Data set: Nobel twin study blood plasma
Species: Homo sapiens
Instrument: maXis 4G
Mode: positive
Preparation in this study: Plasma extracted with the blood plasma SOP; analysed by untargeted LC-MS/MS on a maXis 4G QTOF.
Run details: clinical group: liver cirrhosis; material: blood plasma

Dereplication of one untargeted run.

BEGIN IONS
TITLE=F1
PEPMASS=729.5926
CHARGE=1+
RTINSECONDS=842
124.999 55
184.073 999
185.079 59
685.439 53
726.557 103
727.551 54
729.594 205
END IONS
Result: [M+H]+ of SM 36:2;O2, C41H81N2O6P (rule-based lipid annotation).
Peak assignments: m/z 124.999 C2H6O4P+ | m/z 184.073 C5H15NO4P+ | m/z 729.594 C41H82N2O6P+ (precursor)

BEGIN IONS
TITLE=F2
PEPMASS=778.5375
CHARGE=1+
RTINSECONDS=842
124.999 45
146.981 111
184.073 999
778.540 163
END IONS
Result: C44H77NO8P+; most likely C44H76NO8P as [M+H]+. No structure assigned. Estimated probability 0.93.
Peak assignments: m/z 124.999 C2H6O4P+ | m/z 184.073 C5H15NO4P+ | m/z 778.540 C44H77NO8P+ (precursor)

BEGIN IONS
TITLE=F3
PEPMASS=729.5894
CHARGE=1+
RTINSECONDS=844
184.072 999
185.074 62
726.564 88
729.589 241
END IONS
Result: [M+H]+ of SM 36:2;O2, C41H81N2O6P (rule-based lipid annotation). Sum composition; the individual chains are not resolved.
Peak assignments: m/z 184.072 C5H15NO4P+ | m/z 729.589 C41H82N2O6P+ (precursor)

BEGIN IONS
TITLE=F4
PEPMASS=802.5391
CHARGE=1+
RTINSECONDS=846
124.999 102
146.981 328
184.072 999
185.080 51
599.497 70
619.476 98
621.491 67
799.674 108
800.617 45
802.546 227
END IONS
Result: C46H77NO8P+; most likely C46H76NO8P as [M+H]+. No structure assigned. Likely class: Glycerophospholipids. Estimated probability 0.90.
Peak assignments: m/z 124.999 C2H6O4P+ | m/z 184.072 C5H15NO4P+ | m/z 185.080 C9H13O4+

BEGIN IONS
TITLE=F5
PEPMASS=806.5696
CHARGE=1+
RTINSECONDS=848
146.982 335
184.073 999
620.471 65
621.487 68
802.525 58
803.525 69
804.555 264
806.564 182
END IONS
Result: C46H81NO8P+; most likely C46H80NO8P as [M+H]+. No structure assigned. Estimated probability 0.90.
Peak assignments: m/z 184.073 C5H15NO4P+ | m/z 621.487 C41H65O4+ | m/z 806.564 C46H81NO8P+ (precursor)

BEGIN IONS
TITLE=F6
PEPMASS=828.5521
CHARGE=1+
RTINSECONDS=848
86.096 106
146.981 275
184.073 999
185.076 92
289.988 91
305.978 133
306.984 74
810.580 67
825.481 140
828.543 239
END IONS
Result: Composition C46H80NNaO8P+; not identified further. Another ion of the same compound would help confirm this. Estimated probability 0.95.
Peak assignments: m/z 86.096 C5H12N+ | m/z 146.981 C2H5NaO4P+ | m/z 828.543 C46H80NNaO8P+ (precursor)

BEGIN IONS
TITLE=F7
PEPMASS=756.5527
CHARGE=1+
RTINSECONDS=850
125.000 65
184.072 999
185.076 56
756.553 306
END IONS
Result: Level 3: PC 34:3 | C42H78NO8P | [M+H]+.
Peak assignments: m/z 125.000 C2H6O4P+ | m/z 184.072 C5H15NO4P+ | m/z 756.553 C42H79NO8P+ (precursor)

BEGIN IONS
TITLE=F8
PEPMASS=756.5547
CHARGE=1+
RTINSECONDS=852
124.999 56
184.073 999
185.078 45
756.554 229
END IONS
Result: Lipid: PC 34:3 (C42H78NO8P, [M+H]+).
Peak assignments: m/z 124.999 C2H6O4P+ | m/z 184.073 C5H15NO4P+ | m/z 756.554 C42H79NO8P+ (precursor)
